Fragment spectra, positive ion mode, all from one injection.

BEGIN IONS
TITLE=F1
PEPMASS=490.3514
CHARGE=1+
147.116 572 C11H15+
149.097 999 C10H13O+
161.132 681 C12H17+
173.132 852 C13H17+
177.163 585 C13H21+
185.133 726 C14H17+
187.149 628 C14H19+
191.142 611 C13H19O+
199.147 631 C15H19+
201.163 552 C15H21+
233.154 726 C15H21O2+
409.307 719 C28H41O2+ (loss of CH7NO3)
427.319 939 C28H43O3+ (loss of CH5NO2)
455.315 992 C29H43O4+ (loss of H2O + NH3)
END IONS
Ion formula C29H48NO5+; adduct and structure open. Estimated probability 0.96. tR 2.8 min.

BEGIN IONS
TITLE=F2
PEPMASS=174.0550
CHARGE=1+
77.038 78 C6H5+ (loss of C4H3NO2)
91.055 205 C7H7+ (loss of C3HNO2)
99.032 94
102.031 74
103.058 74
104.050 176 C7H6N+ (loss of C3H2O2)
105.072 88
108.049 94
117.057 74
128.049 999 C9H6N+ (loss of CH2O2)
129.053 156
131.997 88
132.044 293 C8H6NO+ (loss of C2H2O)
146.060 522 C9H8NO+ (loss of CO)
END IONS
Ion formula C10H8NO2+; adduct and structure open. Class: Indoles and derivatives. Estimated probability 1.00. tR 1.9 min.
Ranked candidates for C10H9NO3 [M+H-H2O]+: (2-oxo-2,3-dihydro-1H-indol-3-yl)acetic acid, O=C(O)CC1C(O)=Nc2ccccc21, p=30% | something else, p=70%

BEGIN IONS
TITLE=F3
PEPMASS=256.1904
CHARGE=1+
94.064 106 C6H8N+
96.080 151 C6H10N+
108.081 69 C7H10N+
120.080 69 C8H10N+
122.095 91
192.173 94
193.178 68
198.147 66
218.155 65
220.169 845 C14H22NO+ (loss of 2 H2O)
221.173 141
238.179 982 C14H24NO2+ (loss of H2O)
239.183 219
256.190 999 precursor
END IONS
C14H26NO3+; most likely C14H25NO3 as [M+H]+. No structure assigned. Estimated probability 0.91. tR 1.8 min.

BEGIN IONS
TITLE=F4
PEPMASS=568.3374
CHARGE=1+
86.099 81
104.106 233 C5H14NO+
105.117 62
124.996 58
131.086 69 C10H11+
151.077 73
184.074 999 C5H15NO4P+
230.081 81 C13H12NO3+
247.120 56
251.120 56
279.170 50
550.333 50
551.328 52
568.340 112 precursor
END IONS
[M+H]+ of LPC 22:6, C30H50NO7P (rule-based lipid annotation). The chain is known only by its carbons and double bonds. tR 3.4 min.

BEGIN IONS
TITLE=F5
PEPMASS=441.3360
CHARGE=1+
109.102 746 C8H13+
123.117 614 C9H15+
135.117 749 C10H15+
145.101 696 C11H13+
149.132 664 C11H17+
161.133 899 C12H17+
163.147 855 C12H19+
171.117 602 C13H15+
173.132 680 C13H17+
175.148 930 C13H19+
187.148 999 C14H19+
189.163 687 C14H21+
201.164 700 C15H21+
203.178 651 C15H23+
END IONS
Ion formula C29H45O3+; adduct and structure open. Estimated probability 0.99. tR 3.4 min.

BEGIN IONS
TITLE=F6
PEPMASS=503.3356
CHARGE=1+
133.101 449 C10H13+
145.101 528 C11H13+
147.117 517 C11H15+
159.116 479 C12H15+
161.131 598 C12H17+
171.117 451 C13H15+
173.132 962 C13H17+
175.149 669 C13H19+
185.133 503 C14H17+
187.148 999 C14H19+
189.163 556 C14H21+
201.162 815 C15H21+
233.153 798
421.308 586 C29H41O2+ (loss of CH6O4)
END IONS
Level 3: C30H46O6 | [M+H]+ | ilexgeninA or isomer | CC1CCC2(C(=O)O)CCC3(C)C(=CCC4C5(C)CCC(O)C(C)(C(=O)O)C5CCC43C)C2C1(C)O. tR 2.7 min.

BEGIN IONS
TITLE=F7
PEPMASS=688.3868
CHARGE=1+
86.096 195 C5H12N+
131.118 291 C6H15N2O+
213.124 561 C10H17N2O3+
217.080 191 C6H11N5O4+•
225.124 304 C11H17N2O3+
242.149 999 C11H20N3O3+
258.109 236
298.139 343
327.129 192
371.190 581
440.209 284 C14H30N7O9+
441.212 197 C22H33O9+
458.224 240 C19H32N5O8+
539.280 273 C24H39N6O8+
END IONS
C30H54N7O11+; most likely C30H53N7O11 as [M+H]+. No structure assigned. Estimated probability 0.93. tR 1.9 min.

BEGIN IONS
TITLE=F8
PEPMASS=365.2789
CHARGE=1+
84.081 33
119.090 33
120.081 44 C8H10N+
130.085 78 C6H12NO2+
133.097 26
143.085 28
147.114 69 C6H15N2O2+
199.139 31
203.142 178 C14H19O+
204.144 30
219.174 999 C15H23O+
220.177 152
221.177 36
365.277 35 precursor
END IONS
C21H37N2O3+; most likely C21H36N2O3 as [M+H]+. No structure assigned. Estimated probability 0.92. tR 2.2 min.
Ranked candidates for C21H36N2O3 [M+H]+: CC(C)(C)c1cc(CNCCCCC(N)C(=O)O)cc(C(C)(C)C)c1O (in silico), p=20% | something else, p=80%

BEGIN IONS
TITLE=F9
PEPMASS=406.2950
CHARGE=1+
145.101 231 C11H13+
147.117 489 C11H15+
159.116 81 C12H15+
161.132 117 C12H17+
199.148 136 C15H19+
211.147 99 C16H19+
213.163 142 C16H21+
307.241 174 C23H31+ (loss of CH9NO4)
325.252 999 C23H33O+ (loss of CH7NO3)
326.255 186
335.235 173 C24H31O+ (loss of H9NO3)
353.246 335 C24H33O2+ (loss of 2 H2O + NH3)
371.257 514 C24H35O3+ (loss of H2O + NH3)
372.261 88
END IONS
C24H40NO4+; most likely C24H36O4 as [M+NH4]+. No structure assigned. Class: Steroids and steroid derivatives. Estimated probability 0.96. tR 3.0 min.
Ranked candidates for C24H36O4 [M+NH4]+: 3,12-Diketocholanic acid, CC(CCC(=O)O)C1CCC2C3CCC4CC(=O)CCC4(C)C3CC(=O)C12C, p=45% | 3,7-Diketocholanic acid, CC(CCC(=O)O)C1CCC2C3C(=O)CC4CC(=O)CCC4(C)C3CCC12C, p=7% | something else, p=48%

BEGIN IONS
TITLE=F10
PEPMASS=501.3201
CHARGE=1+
135.116 353 C10H15+
149.096 666 C10H13O+
161.134 331
173.133 406 C13H17+
175.149 999 C13H19+
185.132 593 C14H17+
187.148 476 C14H19+
199.148 515 C15H19+
217.159 363 C15H21O+
221.152 338 C14H21O2+
233.153 548 C15H21O2+
437.304 419 C29H41O3+ (loss of CH2O2 + H2O)
455.314 334 C29H43O4+ (loss of CH2O2)
483.308 343 C30H43O5+ (loss of H2O)
END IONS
Ion formula C30H45O6+; adduct and structure open. Estimated probability 1.00. tR 2.9 min.

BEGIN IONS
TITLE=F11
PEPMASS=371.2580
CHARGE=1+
107.085 247 C8H11+
145.101 671 C11H13+
147.116 612 C11H15+
157.100 251 C12H13+
159.117 500 C12H15+
161.133 452 C12H17+
185.133 343 C14H17+
199.147 460 C15H19+
213.165 530
227.179 573 C17H23+
261.185 262
337.252 659
355.262 999
356.263 253
END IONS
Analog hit: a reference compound | CC(CCC(=O)O)C1CCC2C3CC(=O)C4CC(O)CCC4(C)C3CCC12C | [M+H-H2O]+ | delta -2.0157 | -H2. That gives C24H35O3+. The formula is firmer than the structure. Co-elutes with F9, which gives this ion as a fragment: possibly formed in the source. tR 3.1 min.

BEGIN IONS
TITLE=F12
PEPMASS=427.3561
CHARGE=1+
107.086 460 C8H11+
133.101 604 C10H13+
145.101 514 C11H13+
147.117 719 C11H15+
159.117 584 C12H15+
161.133 735 C12H17+
173.132 448 C13H17+
175.148 999 C13H19+
177.165 581
187.148 576 C14H19+
189.163 716 C14H21+
193.158 494
201.163 688 C15H21+
205.158 746 C14H21O+
END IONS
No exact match. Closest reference: Soyaspongenol C, CC1(C)C=CC2(C)CCC3(C)C(=CCC4C5(C)CCC(O)C(C)(CO)C5CCC43C)C2C1 ([M+H]+ 441.3727), shifted by -14.0157 (-CH2). So [M+H]+ of C29H46O2. Reads as one CH2 fewer (demethylated form or lower homolog). The link is tentative. tR 3.8 min.

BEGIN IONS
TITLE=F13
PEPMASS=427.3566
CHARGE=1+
95.085 547 C7H11+
105.070 639 C8H9+
109.101 876 C8H13+
119.086 999 C9H11+
121.102 658 C9H13+
133.100 584 C10H13+
135.116 589 C10H15+
147.116 723 C11H15+
159.117 703 C12H15+
161.133 804 C12H17+
173.132 684 C13H17+
175.147 770 C13H19+
177.164 648 C13H21+
201.164 856 C15H21+
END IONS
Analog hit: 3-Hydroxy-11-ursen-28,13-olide | CC1CCC23CCC4(C)C5(C)CCC6C(C)(C)C(O)CCC6(C)C5C=CC4(OC2=O)C3C1C | [M+H]+ | delta -27.9949 | -CO. Likely C29H46O2, observed as [M+H]+. The formula is firmer than the structure. tR 3.4 min.

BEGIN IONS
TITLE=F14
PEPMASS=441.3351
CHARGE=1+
109.101 337 C8H13+
121.099 395
123.117 235 C9H15+
133.102 346
159.117 467 C12H15+
161.130 285
173.132 443 C13H17+
175.147 420 C13H19+
177.163 507
187.148 235 C14H19+
189.164 237 C14H21+
201.164 999 C15H21+
203.179 277 C15H23+
233.154 300 C15H21O2+
END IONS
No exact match. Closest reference: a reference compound, COC(=O)CCC(C)C1CCC2C3CCC4C=CCCC4(C)C3CC(O)C12C ([M+H-H2O]+ 371.2945), shifted by +70.0419 (+C4H6O). That gives C29H45O3+. The scaffold is a hypothesis. tR 4.1 min.

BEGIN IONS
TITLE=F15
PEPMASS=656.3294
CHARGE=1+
120.081 667 C8H10N+
187.144 836 C9H19N2O2+
213.087 116 C9H13N2O4+
215.139 456 C10H19N2O3+
249.123 598 C13H17N2O3+
277.117 999 C14H17N2O4+
278.121 247
279.170 123 C15H23N2O3+
360.154 576 C18H22N3O5+
361.158 143
378.165 478 C18H24N3O6+
379.167 140
473.238 147 C24H33N4O6+
491.251 130
END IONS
C33H46N5O9+; most likely C33H45N5O9 as [M+H]+. No structure assigned. Estimated probability 0.99. tR 2.2 min.
Ranked candidates for C33H45N5O9 [M+H]+: CCC(C)C(NC(=O)C(NC(=O)C(CCC(=O)O)NC(=O)C(N)Cc1ccccc1)C(C)O)C(=O)NC(Cc1ccccc1)C(=O)O (in silico), p=12% | CC(C)CC(NC(=O)C(NC(=O)C(CCC(=O)O)NC(=O)C(N)Cc1ccccc1)C(C)O)C(=O)NC(Cc1ccccc1)C(=O)O (in silico), p=7% | something else, p=81%

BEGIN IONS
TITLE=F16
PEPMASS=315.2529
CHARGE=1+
81.071 294
93.070 440 C7H9+
95.085 999 C7H11+
105.069 365 C8H9+
107.085 497 C8H11+
109.101 756 C8H13+
119.085 361 C9H11+
121.100 349
131.085 226 C10H11+
133.101 324 C10H13+
135.116 379 C10H15+
145.102 253 C11H13+
147.116 231 C11H15+
161.133 210 C12H17+
END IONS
C18H35O4+; most likely C18H34O4 as [M+H]+. No structure assigned. Estimated probability 0.87. tR 2.9 min.
Ranked candidates for C18H34O4 [M+H]+: 18-hydroxy-(9,10)-epoxy-octadecanoate, O=C(O)CCCCCCCC1OC1CCCCCCCCO, p=11% | something else, p=89%

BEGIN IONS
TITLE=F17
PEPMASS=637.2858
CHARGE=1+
140.071 142 C7H10NO2+
164.070 277 C9H10NO2+
166.086 371 C9H12NO2+
307.164 130 C16H23N2O4+
311.138 704 C18H19N2O3+
312.142 265
313.153 236 C18H21N2O3+
337.118 418 C19H17N2O4+
338.124 177
339.133 380 C19H19N2O4+
452.217 999 C25H30N3O5+
453.219 293
478.196 276 C26H28N3O6+
619.276 243 C33H39N4O8+ (loss of H2O)
END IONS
C33H41N4O9+; most likely C33H40N4O9 as [M+H]+. No structure assigned. Estimated probability 0.93. tR 2.0 min.
Ranked candidates for C33H40N4O9 [M+H]+: CC1=C(CCC(=O)O)C(=Cc2[nH]c(CC3NC(=O)C(C(O)CO)=C3C)c(C)c2CCC(=O)O)N=C1C=C1NC(=O)C(C)=C1CCO (in silico), p=6% | Cc1c(C=O)[nH]c(Cc2[nH]c3c(c2C)C(=O)C(C(=O)O)C3c2[nH]c(CC3NC(=O)C(CO)C3C)c(C)c2CCC(=O)O)c1CCO (in silico), p=4% | something else, p=90%

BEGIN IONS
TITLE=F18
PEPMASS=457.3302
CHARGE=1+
95.086 598 C7H11+
119.085 688 C9H11+
121.101 584 C9H13+
133.100 999 C10H13+
145.102 732
147.116 891 C11H15+
149.132 578 C11H17+
159.117 564 C12H15+
161.133 677 C12H17+
173.133 775 C13H17+
175.147 720 C13H19+
187.147 936 C14H19+
189.162 930
219.174 533 C15H23O+
END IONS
Ion formula C29H45O4+; adduct and structure open. Estimated probability 1.00. tR 2.7 min.

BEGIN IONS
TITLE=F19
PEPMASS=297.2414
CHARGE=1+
91.054 376 C7H7+
93.070 884 C7H9+
95.085 999 C7H11+
105.071 529 C8H9+
107.085 431 C8H11+
109.101 502 C8H13+
119.085 314 C9H11+
123.116 380 C9H15+
131.085 266 C10H11+
133.101 247 C10H13+
135.117 783 C10H15+
145.101 302 C11H13+
147.116 426 C11H15+
173.131 341
END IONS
Ion formula C18H33O3+; adduct and structure open. Estimated probability 0.99. tR 2.9 min.

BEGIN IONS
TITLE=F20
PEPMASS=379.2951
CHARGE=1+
135.082 366
147.080 638 C10H11O+
161.097 297 C11H13O+
163.075 743 C10H11O2+
175.076 574 C11H11O2+
175.113 348
189.091 388 C12H13O2+
189.126 322 C13H17O+
227.180 456
245.189 390 C17H25O+
255.174 414
273.185 472
344.257 999 C22H34NO2+ (loss of H2O + NH3)
361.285 820 C22H37N2O2+ (loss of H2O)
END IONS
Best formula C22H38N2O3 as [M+H]+; not identified further. tR 2.5 min.

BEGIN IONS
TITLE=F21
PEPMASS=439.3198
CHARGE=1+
95.085 355 C7H11+
105.069 261 C8H9+
119.086 258 C9H11+
121.101 368 C9H13+
133.103 381
145.103 296
147.118 437
159.117 999 C12H15+
161.131 261 C12H17+
177.163 281 C13H21+
185.133 508 C14H17+
189.163 294 C14H21+
203.144 330 C14H19O+
437.349 348
END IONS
Ion formula C29H43O3+; adduct and structure open. Estimated probability 0.94. tR 3.5 min.

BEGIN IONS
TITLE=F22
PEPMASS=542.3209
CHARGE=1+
86.097 29
104.106 273 C5H14NO+
105.110 33
146.981 234 C2H5NaO4P+
164.992 29
184.074 127
337.272 158
338.275 49
359.257 27
439.220 37
483.247 999 C23H41NaO7P+ (loss of C3H9N)
484.248 268
485.255 47
542.321 121 precursor
END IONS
C26H50NNaO7P+; most likely C26H50NO7P as [M+Na]+. No structure assigned. Class: Glycerophospholipids. Estimated probability 0.98. tR 3.4 min.

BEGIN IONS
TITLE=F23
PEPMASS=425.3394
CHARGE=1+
105.071 437
107.085 473 C8H11+
119.084 539
121.100 509 C9H13+
133.102 999 C10H13+
135.118 520
147.116 919 C11H15+
159.116 949 C12H15+
161.132 526 C12H17+
173.131 678
175.147 628
189.164 628 C14H21+
201.164 476 C15H21+
217.160 446
END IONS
Ion formula C29H45O2+; adduct and structure open. Estimated probability 1.00. tR 3.2 min.

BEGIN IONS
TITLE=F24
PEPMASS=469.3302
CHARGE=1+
107.085 553 C8H11+
119.084 498
121.100 457 C9H13+
145.101 564 C11H13+
147.116 482 C11H15+
149.131 540 C11H17+
159.117 801 C12H15+
161.132 700 C12H17+
171.116 520 C13H15+
173.131 599 C13H17+
175.148 720 C13H19+
185.133 518 C14H17+
199.147 999 C15H19+
217.158 532 C15H21O+
END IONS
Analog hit: Machaerogenin | CC1(CO)CC2C3=CCC4C5(C)CCC(O)C(C)(C)C5CCC4(C)C3(C)CCC23CC1OC3=O | [M+H]+ | delta -2.0157 | -H2. Formula C30H44O4, [M+H]+. The link is tentative. tR 3.1 min.

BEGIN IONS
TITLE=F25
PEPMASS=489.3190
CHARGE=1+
119.084 542
133.102 580 C10H13+
145.101 751 C11H13+
147.116 686
157.102 726 C12H13+
159.116 796 C12H15+
161.132 656 C12H17+
173.133 811 C13H17+
175.149 999 C13H19+
185.131 584 C14H17+
187.147 762 C14H19+
199.147 679 C15H19+
201.164 631 C15H21+
217.157 660
END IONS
Best ion formula, uncertain: C29H45O6+. Estimated probability 0.59. tR 2.4 min.
Ranked candidates for C29H44O6 [M+H]+: CC1(C)CCC2(C(=O)O)CCC3=C(CCC4C3(C)CCC3C4(C)CC(O)C(O)C3(C)C(=O)O)C2C1, p=27% | something else, p=73%

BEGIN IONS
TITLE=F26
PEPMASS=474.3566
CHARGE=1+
149.096 999 C10H13O+
175.148 274 C13H19+
185.132 370 C14H17+
187.148 375 C14H19+
189.164 405 C14H21+
193.158 371 C13H21O+
199.148 301 C15H19+
217.159 275 C15H21O+
231.138 348 C15H19O2+
233.153 408 C15H21O2+
393.314 300 C28H41O+ (loss of CH7NO3)
411.324 569 C28H43O2+ (loss of CH5NO2)
439.320 509 C29H43O3+ (loss of H2O + NH3)
457.331 297 C29H45O4+ (loss of NH3)
END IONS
Ion formula C29H48NO4+; adduct and structure open. Estimated probability 1.00. tR 3.5 min.

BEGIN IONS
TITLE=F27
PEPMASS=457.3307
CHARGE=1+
119.085 447 C9H11+
145.101 400 C11H13+
147.116 313 C11H15+
149.096 999 C10H13O+
159.117 299 C12H15+
161.132 270 C12H17+
173.132 298 C13H17+
175.149 446 C13H19+
185.132 390 C14H17+
187.148 436 C14H19+
189.163 441 C14H21+
193.158 373 C13H21O+
199.147 402 C15H19+
233.154 305 C15H21O2+
END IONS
Ion formula C29H45O4+; adduct and structure open. Estimated probability 1.00. May be an in-source fragment of F26. tR 3.5 min.

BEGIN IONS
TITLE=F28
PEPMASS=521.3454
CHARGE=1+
119.085 417 C9H11+
133.102 648
145.101 645 C11H13+
147.116 420 C11H15+
157.102 569
159.115 556
173.132 475 C13H17+
175.147 999 C13H19+
185.134 469
187.147 451 C14H19+
200.150 590
215.143 559 C15H19O+
217.158 430 C15H21O+
409.307 477 C28H41O2+
END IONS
C30H49O7+; most likely C30H48O7 as [M+H]+. No structure assigned. Estimated probability 0.92. tR 2.3 min.

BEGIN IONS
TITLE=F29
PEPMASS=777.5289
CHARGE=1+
145.101 21
147.117 61 C11H15+
165.128 31
307.242 41 C23H31+
325.252 478 C23H33O+
326.255 156
335.236 49 C24H31O+
353.247 200 C24H33O2+
354.252 43
371.258 999 C24H35O3+
372.260 202
373.267 31
389.267 110 C24H37O4+
390.271 32
END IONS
Ion formula C48H73O8+; adduct and structure open. Estimated probability 1.00. tR 3.0 min.

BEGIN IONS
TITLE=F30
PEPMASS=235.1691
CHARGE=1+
105.070 175 C8H9+
119.084 190
121.101 130 C9H13+
133.102 229 C10H13+
142.079 107
147.116 194 C11H15+ (loss of C4H8O2)
159.080 149
159.116 155 C12H15+ (loss of C3H8O2)
175.111 125 C12H15O+ (loss of C3H8O)
187.110 121
201.124 219
202.134 102 C14H18O+•
217.158 999 C15H21O+ (loss of H2O)
218.162 191
END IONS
Ion formula C15H23O2+; adduct and structure open. Estimated probability 1.00. tR 4.1 min.

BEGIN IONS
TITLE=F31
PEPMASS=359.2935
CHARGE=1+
93.070 279 C7H9+
95.085 431 C7H11+
107.086 933 C8H11+
109.101 619 C8H13+
121.101 899 C9H13+
135.117 999 C10H15+
147.118 324 C11H15+
149.132 659 C11H17+
163.148 379 C12H19+
177.161 293
181.121 263 C11H17O2+
195.138 255 C12H19O2+
249.184 281 C16H25O2+
359.293 390 precursor
END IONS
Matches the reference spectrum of Lithocholic acid. Formula C24H40O3, ion [M+H-H2O]+, structure CC(CCC(=O)O)C1CCC2C3CCC4CC(O)CCC4(C)C3CCC12C. Regioisomers cannot be ruled out by MS2. tR 4.2 min.

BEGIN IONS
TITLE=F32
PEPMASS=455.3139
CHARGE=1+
109.101 664 C8H13+
121.101 603 C9H13+
131.086 626 C10H11+
133.101 918 C10H13+
135.116 644 C10H15+
145.101 702 C11H13+
147.117 955 C11H15+
159.116 912 C12H15+
163.148 923 C12H19+
173.132 999 C13H17+
175.148 760 C13H19+
177.129 606
187.148 711 C14H19+
277.215 740 C18H29O2+
END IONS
Ion formula C29H43O4+; adduct and structure open. Estimated probability 1.00. tR 2.8 min.

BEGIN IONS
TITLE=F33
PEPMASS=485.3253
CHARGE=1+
145.102 333 C11H13+
149.096 999 C10H13O+
159.116 435 C12H15+
173.132 420 C13H17+
175.148 754 C13H19+
185.133 695 C14H17+
187.148 589 C14H19+
199.150 449
201.164 340 C15H21+
203.144 360 C14H19O+
231.139 348
233.153 363 C15H21O2+
439.320 357 C29H43O3+ (loss of CH2O2)
467.314 577 C30H43O4+ (loss of H2O)
END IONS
C30H45O5+; most likely C30H44O5 as [M+H]+. No structure assigned. Estimated probability 0.93. tR 3.1 min.

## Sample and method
Organism or sample type: Mus musculus
Acquired on: impact
Sample: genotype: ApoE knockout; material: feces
Study: ApoE-Knockout Mice Hypoxia Antibiotics
MassIVE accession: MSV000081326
